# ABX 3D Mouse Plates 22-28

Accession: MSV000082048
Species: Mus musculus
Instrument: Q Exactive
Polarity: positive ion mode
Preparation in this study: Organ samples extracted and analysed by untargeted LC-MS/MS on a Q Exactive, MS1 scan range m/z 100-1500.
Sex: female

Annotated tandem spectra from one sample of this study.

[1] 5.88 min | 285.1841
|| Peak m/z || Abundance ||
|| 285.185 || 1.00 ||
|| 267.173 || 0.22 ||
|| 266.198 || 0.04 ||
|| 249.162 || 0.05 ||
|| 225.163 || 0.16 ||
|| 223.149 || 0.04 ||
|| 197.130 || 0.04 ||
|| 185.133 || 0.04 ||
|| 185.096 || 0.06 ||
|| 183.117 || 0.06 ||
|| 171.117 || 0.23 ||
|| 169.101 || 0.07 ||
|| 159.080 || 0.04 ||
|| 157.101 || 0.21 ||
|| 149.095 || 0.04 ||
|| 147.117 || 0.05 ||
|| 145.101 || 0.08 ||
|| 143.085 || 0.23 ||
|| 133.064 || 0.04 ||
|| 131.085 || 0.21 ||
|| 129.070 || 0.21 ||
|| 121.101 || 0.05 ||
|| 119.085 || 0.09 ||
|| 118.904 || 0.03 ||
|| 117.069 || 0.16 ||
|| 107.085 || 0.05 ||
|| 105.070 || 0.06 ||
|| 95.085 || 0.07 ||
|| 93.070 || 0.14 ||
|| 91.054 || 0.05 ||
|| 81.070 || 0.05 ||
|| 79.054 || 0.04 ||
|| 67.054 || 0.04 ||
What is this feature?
The ion is C19H25O2+.
Peak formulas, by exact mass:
- 67.054: C5H7+
- 79.054: C6H7+
- 81.070: C6H9+
- 91.054: C7H7+
- 93.070: C7H9+
- 95.085: C7H11+
- 105.070: C8H9+
- 107.085: C8H11+
- 117.069: C9H9+
- 119.085: C9H11+
- 121.101: C9H13+
- 129.070: C10H9+
- 131.085: C10H11+
- 133.064: C9H9O+
- 143.085: C11H11+
- 145.101: C11H13+
- 147.117: C11H15+
- 149.095: C10H13O+
- 157.101: C12H13+
- 159.080: C11H11O+
- 169.101: C13H13+
- 171.117: C13H15+
- 183.117: C14H15+
- 185.096: C13H13O+
- 185.133: C14H17+
- 225.163: C17H21+ (loss of C2H4O2)
- 267.173: C19H23O+ (loss of H2O)
- 285.185: precursor

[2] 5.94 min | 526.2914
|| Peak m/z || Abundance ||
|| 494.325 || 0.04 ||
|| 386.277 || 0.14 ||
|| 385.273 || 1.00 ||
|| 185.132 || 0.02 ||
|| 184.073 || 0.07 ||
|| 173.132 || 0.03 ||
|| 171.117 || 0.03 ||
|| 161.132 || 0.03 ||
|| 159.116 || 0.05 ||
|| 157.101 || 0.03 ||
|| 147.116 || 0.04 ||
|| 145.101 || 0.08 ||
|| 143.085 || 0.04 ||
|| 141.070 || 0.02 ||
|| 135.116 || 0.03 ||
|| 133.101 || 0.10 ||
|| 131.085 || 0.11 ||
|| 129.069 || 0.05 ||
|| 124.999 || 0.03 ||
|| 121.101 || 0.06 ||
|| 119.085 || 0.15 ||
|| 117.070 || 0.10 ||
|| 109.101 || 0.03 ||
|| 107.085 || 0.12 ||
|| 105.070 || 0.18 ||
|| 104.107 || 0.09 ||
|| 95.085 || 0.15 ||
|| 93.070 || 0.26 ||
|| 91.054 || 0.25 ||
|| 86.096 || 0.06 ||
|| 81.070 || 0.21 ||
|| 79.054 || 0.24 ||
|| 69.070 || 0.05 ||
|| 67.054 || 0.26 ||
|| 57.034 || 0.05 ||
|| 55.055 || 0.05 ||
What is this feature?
The ion is C27H45NO7P+. Class: Glycerophospholipids.
Peak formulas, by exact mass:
- 55.055: C4H7+
- 57.034: C3H5O+
- 67.054: C5H7+
- 69.070: C5H9+
- 79.054: C6H7+
- 81.070: C6H9+
- 86.096: C5H12N+
- 91.054: C7H7+
- 93.070: C7H9+
- 95.085: C7H11+
- 104.107: C5H14NO+
- 105.070: C8H9+
- 107.085: C8H11+
- 117.070: C9H9+
- 119.085: C9H11+
- 121.101: C9H13+
- 129.069: C10H9+
- 131.085: C10H11+
- 133.101: C10H13+
- 145.101: C11H13+
- 147.116: C11H15+
- 159.116: C12H15+
- 184.073: C5H15NO4P+
- 385.273: C25H37O3+

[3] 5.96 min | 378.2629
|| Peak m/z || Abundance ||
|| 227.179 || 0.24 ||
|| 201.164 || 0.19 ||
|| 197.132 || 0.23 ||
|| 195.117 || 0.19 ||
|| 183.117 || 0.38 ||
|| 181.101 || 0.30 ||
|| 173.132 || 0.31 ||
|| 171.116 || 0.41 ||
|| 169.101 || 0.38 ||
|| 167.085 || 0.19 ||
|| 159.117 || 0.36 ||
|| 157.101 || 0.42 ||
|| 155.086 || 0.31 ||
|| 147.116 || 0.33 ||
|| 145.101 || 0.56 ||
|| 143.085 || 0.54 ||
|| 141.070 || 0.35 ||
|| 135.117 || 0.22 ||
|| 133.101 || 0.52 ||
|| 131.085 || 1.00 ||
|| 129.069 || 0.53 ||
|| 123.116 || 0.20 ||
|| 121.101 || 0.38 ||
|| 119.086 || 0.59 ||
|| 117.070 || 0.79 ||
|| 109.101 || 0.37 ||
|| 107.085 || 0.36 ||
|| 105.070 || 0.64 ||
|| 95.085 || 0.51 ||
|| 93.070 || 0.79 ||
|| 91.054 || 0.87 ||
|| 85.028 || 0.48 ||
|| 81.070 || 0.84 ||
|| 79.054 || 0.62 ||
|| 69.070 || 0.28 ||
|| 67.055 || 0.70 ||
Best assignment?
The ion is C22H36NO4+.
Peak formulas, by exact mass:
- 67.055: C5H7+
- 69.070: C5H9+
- 79.054: C6H7+
- 81.070: C6H9+
- 85.028: C4H5O2+
- 91.054: C7H7+
- 93.070: C7H9+
- 95.085: C7H11+
- 105.070: C8H9+
- 107.085: C8H11+
- 109.101: C8H13+
- 117.070: C9H9+
- 119.086: C9H11+
- 121.101: C9H13+
- 123.116: C9H15+
- 129.069: C10H9+
- 131.085: C10H11+
- 133.101: C10H13+
- 135.117: C10H15+
- 141.070: C11H9+
- 143.085: C11H11+
- 145.101: C11H13+
- 147.116: C11H15+
- 155.086: C12H11+
- 157.101: C12H13+
- 159.117: C12H15+
- 167.085: C13H11+
- 169.101: C13H13+
- 171.116: C13H15+
- 173.132: C13H17+
- 181.101: C14H13+
- 183.117: C14H15+
- 195.117: C15H15+
- 197.132: C15H17+
- 201.164: C15H21+
- 227.179: C17H23+

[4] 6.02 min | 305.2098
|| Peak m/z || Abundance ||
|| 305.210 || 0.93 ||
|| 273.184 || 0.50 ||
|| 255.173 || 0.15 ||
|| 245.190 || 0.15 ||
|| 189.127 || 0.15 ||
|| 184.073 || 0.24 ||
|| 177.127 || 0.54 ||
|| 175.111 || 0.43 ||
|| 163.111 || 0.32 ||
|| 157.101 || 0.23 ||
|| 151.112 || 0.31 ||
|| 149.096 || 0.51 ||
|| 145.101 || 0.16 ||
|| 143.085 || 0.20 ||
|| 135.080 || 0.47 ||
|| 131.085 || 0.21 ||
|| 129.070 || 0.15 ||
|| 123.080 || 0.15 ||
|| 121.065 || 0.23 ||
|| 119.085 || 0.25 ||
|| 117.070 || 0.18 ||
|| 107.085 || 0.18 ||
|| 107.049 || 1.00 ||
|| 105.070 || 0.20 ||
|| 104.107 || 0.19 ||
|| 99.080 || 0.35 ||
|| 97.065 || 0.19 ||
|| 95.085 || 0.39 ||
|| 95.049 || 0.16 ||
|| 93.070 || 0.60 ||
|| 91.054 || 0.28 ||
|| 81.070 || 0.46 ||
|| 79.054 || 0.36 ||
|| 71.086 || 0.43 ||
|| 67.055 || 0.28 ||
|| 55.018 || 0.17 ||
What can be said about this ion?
The ion is C19H29O3+.
Peak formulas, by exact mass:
- 55.018: C3H3O+
- 67.055: C5H7+
- 71.086: C5H11+
- 79.054: C6H7+
- 81.070: C6H9+
- 91.054: C7H7+
- 93.070: C7H9+
- 95.049: C6H7O+
- 95.085: C7H11+
- 97.065: C6H9O+
- 99.080: C6H11O+
- 105.070: C8H9+
- 107.049: C7H7O+
- 107.085: C8H11+
- 117.070: C9H9+
- 119.085: C9H11+
- 121.065: C8H9O+
- 123.080: C8H11O+
- 129.070: C10H9+
- 131.085: C10H11+
- 135.080: C9H11O+
- 143.085: C11H11+
- 145.101: C11H13+
- 149.096: C10H13O+
- 151.112: C10H15O+
- 157.101: C12H13+
- 163.111: C11H15O+
- 175.111: C12H15O+
- 177.127: C12H17O+
- 189.127: C13H17O+
- 245.190: C17H25O+ (loss of C2H4O2)
- 255.173: C18H23O+ (loss of CH6O2)
- 273.184: C18H25O2+ (loss of CH4O)
- 305.210: precursor

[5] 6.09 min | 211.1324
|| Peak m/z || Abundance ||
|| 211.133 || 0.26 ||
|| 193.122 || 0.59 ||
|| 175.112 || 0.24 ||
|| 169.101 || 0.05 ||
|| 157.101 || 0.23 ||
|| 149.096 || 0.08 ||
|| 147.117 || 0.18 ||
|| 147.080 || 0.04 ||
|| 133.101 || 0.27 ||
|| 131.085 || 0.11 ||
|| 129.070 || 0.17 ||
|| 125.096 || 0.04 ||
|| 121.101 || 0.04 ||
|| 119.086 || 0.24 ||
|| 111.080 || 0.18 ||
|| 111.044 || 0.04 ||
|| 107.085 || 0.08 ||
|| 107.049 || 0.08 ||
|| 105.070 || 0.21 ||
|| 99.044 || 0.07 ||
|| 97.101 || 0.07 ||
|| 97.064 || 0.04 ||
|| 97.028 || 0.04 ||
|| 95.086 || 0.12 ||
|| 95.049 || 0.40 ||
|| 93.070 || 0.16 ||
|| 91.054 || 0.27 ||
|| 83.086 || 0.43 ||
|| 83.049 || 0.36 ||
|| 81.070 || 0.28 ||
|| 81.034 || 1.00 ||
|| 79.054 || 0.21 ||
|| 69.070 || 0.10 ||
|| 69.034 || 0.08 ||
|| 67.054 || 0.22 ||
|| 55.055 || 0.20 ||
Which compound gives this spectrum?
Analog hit: Dodecanedioic acid | O=C(O)CCCCCCCCCCC(=O)O | [M+H-H2O]+ | delta -2.0157 | -H2. (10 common, 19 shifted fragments) Ion formula C12H19O3+. The link is tentative.
Peak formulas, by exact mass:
- 55.055: C4H7+
- 67.054: C5H7+
- 69.034: C4H5O+
- 69.070: C5H9+
- 79.054: C6H7+
- 81.034: C5H5O+
- 81.070: C6H9+
- 83.049: C5H7O+
- 83.086: C6H11+
- 91.054: C7H7+
- 93.070: C7H9+
- 95.049: C6H7O+
- 95.086: C7H11+
- 97.064: C6H9O+
- 97.101: C7H13+
- 105.070: C8H9+
- 107.085: C8H11+
- 111.080: C7H11O+
- 119.086: C9H11+ (loss of C3H8O3)
- 121.101: C9H13+ (loss of C3H6O3)
- 125.096: C8H13O+ (loss of C4H6O2)
- 129.070: C10H9+ (loss of C2H10O3)
- 131.085: C10H11+ (loss of C2H8O3)
- 133.101: C10H13+ (loss of C2H6O3)
- 147.080: C10H11O+ (loss of C2H8O2)
- 147.117: C11H15+ (loss of CH2O2 + H2O)
- 149.096: C10H13O+ (loss of C2H6O2)
- 157.101: C12H13+ (loss of 3 H2O)
- 211.133: precursor

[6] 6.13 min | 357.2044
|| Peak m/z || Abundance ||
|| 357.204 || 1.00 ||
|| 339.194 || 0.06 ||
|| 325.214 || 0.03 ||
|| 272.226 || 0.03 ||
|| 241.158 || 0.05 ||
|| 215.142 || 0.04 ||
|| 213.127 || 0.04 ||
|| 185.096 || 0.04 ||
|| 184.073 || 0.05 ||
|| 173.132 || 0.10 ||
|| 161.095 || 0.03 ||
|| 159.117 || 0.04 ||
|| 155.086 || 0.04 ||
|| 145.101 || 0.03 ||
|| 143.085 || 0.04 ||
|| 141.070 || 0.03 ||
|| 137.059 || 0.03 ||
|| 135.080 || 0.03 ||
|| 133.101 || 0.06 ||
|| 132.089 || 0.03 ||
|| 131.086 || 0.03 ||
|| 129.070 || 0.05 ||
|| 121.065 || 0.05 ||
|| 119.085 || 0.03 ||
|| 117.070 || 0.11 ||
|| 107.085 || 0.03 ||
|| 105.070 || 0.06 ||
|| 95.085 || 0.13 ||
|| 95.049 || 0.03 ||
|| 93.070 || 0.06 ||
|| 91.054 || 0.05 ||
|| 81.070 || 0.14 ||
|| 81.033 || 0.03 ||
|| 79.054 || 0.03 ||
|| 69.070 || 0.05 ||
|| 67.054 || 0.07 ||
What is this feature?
The ion is best explained as C22H29O4+.
Peak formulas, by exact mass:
- 67.054: C5H7+
- 69.070: C5H9+
- 79.054: C6H7+
- 81.033: C5H5O+
- 81.070: C6H9+
- 91.054: C7H7+
- 93.070: C7H9+
- 95.049: C6H7O+
- 95.085: C7H11+
- 105.070: C8H9+
- 107.085: C8H11+
- 117.070: C9H9+
- 119.085: C9H11+
- 121.065: C8H9O+
- 129.070: C10H9+
- 131.086: C10H11+
- 133.101: C10H13+
- 135.080: C9H11O+
- 137.059: C8H9O2+
- 141.070: C11H9+
- 143.085: C11H11+
- 145.101: C11H13+
- 155.086: C12H11+
- 159.117: C12H15+
- 161.095: C11H13O+
- 173.132: C13H17+
- 184.073: C9H12O4+•
- 185.096: C13H13O+
- 213.127: C15H17O+
- 215.142: C15H19O+
- 241.158: C17H21O+
- 339.194: C22H27O3+ (loss of H2O)
- 357.204: precursor

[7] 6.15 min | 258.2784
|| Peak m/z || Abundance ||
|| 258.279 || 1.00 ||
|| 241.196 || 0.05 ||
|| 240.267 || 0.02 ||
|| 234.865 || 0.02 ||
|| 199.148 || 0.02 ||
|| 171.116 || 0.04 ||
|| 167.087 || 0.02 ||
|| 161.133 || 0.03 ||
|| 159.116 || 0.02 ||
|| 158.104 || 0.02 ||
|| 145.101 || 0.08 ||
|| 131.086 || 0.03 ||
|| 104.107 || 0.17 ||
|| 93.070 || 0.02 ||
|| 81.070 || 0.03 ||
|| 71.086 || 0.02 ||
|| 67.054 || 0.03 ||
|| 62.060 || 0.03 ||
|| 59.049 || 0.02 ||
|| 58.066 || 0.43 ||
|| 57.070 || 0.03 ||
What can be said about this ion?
The ion is C16H36NO+.
Peak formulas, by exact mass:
- 57.070: C4H9+
- 58.066: C3H8N+
- 62.060: C2H8NO+
- 67.054: C5H7+
- 71.086: C5H11+
- 81.070: C6H9+
- 104.107: C5H14NO+
- 258.279: precursor

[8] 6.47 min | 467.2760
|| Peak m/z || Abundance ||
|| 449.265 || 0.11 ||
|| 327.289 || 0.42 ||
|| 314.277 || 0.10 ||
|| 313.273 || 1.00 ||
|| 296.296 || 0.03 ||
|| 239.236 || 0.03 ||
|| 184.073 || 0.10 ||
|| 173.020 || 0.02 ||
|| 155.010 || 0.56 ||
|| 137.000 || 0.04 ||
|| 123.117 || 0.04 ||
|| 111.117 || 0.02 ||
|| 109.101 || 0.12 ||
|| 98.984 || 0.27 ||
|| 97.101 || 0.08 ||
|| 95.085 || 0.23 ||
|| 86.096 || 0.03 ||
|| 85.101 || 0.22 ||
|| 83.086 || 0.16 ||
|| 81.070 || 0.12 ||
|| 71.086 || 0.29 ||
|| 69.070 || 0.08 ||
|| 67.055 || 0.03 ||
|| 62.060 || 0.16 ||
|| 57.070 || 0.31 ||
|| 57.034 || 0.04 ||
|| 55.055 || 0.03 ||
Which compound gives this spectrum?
Ion formula probably C22H44O8P+.
Peak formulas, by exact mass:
- 57.070: C4H9+
- 69.070: C5H9+
- 71.086: C5H11+
- 81.070: C6H9+
- 83.086: C6H11+
- 85.101: C6H13+
- 95.085: C7H11+
- 97.101: C7H13+
- 98.984: H4O4P+
- 109.101: C8H13+
- 123.117: C9H15+
- 155.010: C3H8O5P+
- 184.073: C9H12O4+•
- 313.273: C19H37O3+
- 327.289: C20H39O3+
- 449.265: C22H42O7P+ (loss of H2O)

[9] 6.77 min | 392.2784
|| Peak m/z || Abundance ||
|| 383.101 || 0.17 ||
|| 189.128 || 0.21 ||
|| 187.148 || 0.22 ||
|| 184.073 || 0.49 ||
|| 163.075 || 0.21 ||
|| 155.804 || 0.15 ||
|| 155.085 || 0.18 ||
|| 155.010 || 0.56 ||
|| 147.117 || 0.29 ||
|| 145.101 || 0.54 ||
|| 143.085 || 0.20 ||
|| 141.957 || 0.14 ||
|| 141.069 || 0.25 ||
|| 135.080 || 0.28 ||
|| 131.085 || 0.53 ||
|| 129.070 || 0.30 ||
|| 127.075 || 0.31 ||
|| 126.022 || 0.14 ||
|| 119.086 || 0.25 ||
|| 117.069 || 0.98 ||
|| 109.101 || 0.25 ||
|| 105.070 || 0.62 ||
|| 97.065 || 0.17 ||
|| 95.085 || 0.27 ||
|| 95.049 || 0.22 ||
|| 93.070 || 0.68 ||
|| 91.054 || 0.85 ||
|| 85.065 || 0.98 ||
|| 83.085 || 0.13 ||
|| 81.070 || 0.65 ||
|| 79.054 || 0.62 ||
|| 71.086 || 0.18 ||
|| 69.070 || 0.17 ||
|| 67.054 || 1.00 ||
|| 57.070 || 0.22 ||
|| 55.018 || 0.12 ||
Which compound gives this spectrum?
The ion is best explained as C23H38NO4+.
Peak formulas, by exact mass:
- 55.018: C3H3O+
- 57.070: C4H9+
- 67.054: C5H7+
- 69.070: C5H9+
- 71.086: C5H11+
- 79.054: C6H7+
- 81.070: C6H9+
- 83.085: C6H11+
- 85.065: C5H9O+
- 91.054: C7H7+
- 93.070: C7H9+
- 95.049: C6H7O+
- 95.085: C7H11+
- 97.065: C6H9O+
- 105.070: C8H9+
- 109.101: C8H13+
- 117.069: C9H9+
- 119.086: C9H11+
- 127.075: C7H11O2+
- 129.070: C10H9+
- 131.085: C10H11+
- 135.080: C9H11O+
- 141.069: C11H9+
- 143.085: C11H11+
- 145.101: C11H13+
- 147.117: C11H15+
- 155.085: C12H11+
- 163.075: C10H11O2+
- 184.073: C9H12O4+•
- 187.148: C14H19+
- 189.128: C13H17O+

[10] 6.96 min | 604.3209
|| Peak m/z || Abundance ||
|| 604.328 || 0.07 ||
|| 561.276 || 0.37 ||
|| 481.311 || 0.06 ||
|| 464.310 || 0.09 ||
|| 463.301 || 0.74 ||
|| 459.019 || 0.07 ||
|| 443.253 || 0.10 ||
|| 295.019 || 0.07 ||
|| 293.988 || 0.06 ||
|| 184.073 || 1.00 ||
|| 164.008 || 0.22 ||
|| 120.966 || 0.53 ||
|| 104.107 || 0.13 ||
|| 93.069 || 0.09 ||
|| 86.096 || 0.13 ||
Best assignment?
The ion is C27H52NNaO10P+. Class: Glycerophospholipids. Another ion of the same compound would help confirm this.
Peak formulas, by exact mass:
- 86.096: C5H12N+
- 93.069: C7H9+
- 104.107: C5H14NO+
- 164.008: C2H8NNaO4P+
- 295.019: C7H13NaO9P+
- 443.253: C21H41NaO6P+
- 463.301: C25H44NaO6+
- 464.310: C21H48NNaO6P+
- 481.311: C25H46NaO7+
- 604.328: precursor

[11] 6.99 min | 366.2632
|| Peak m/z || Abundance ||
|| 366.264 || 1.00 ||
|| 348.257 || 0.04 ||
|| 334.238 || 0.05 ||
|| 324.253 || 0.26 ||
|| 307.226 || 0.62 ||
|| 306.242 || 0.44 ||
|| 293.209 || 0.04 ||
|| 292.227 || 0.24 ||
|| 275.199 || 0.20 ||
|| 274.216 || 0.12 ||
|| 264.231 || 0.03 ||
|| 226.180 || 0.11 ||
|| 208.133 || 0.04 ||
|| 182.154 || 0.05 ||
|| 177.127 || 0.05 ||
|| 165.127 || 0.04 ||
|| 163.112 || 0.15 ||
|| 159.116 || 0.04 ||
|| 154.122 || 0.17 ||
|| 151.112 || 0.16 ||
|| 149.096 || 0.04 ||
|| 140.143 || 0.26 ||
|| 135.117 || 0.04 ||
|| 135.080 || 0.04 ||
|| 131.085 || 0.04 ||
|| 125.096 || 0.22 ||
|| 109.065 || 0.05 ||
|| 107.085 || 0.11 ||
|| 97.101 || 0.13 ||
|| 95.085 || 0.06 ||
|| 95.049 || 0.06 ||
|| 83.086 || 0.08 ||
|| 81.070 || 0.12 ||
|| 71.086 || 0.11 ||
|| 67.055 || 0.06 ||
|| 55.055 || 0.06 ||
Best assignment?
The ion is C21H36NO4+.
Peak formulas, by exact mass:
- 55.055: C4H7+
- 67.055: C5H7+
- 71.086: C5H11+
- 81.070: C6H9+
- 83.086: C6H11+
- 95.049: C6H7O+
- 95.085: C7H11+
- 97.101: C7H13+
- 107.085: C8H11+
- 109.065: C7H9O+
- 125.096: C8H13O+
- 131.085: C10H11+
- 135.080: C9H11O+
- 135.117: C10H15+
- 140.143: C9H18N+
- 149.096: C10H13O+
- 151.112: C10H15O+
- 154.122: C9H16NO+
- 159.116: C12H15+
- 163.112: C11H15O+
- 165.127: C11H17O+
- 177.127: C12H17O+
- 182.154: C11H20NO+
- 208.133: C12H18NO2+
- 226.180: C13H24NO2+
- 264.231: C17H30NO+
- 274.216: C18H28NO+ (loss of C3H8O3)
- 275.199: C18H27O2+ (loss of C3H9NO2)
- 292.227: C18H30NO2+ (loss of C3H6O2)
- 306.242: C19H32NO2+ (loss of C2H4O2)
- 307.226: C19H31O3+ (loss of C2H5NO)
- 324.253: C19H34NO3+ (loss of C2H2O)
- 334.238: C20H32NO3+ (loss of CH4O)
- 366.264: precursor

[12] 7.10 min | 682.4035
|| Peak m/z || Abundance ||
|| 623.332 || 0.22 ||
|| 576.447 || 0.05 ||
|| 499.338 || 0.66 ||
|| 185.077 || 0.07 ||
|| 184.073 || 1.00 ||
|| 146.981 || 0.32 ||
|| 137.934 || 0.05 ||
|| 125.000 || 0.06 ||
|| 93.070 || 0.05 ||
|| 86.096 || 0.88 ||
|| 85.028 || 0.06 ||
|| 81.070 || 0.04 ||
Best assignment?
The ion is C34H62NNaO9P+. Class: Glycerophospholipids.
Peak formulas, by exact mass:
- 81.070: C6H9+
- 85.028: C4H5O2+
- 86.096: C5H12N+
- 93.070: C7H9+
- 146.981: C2H5NaO4P+
- 623.332: C31H53NaO9P+ (loss of C3H9N)
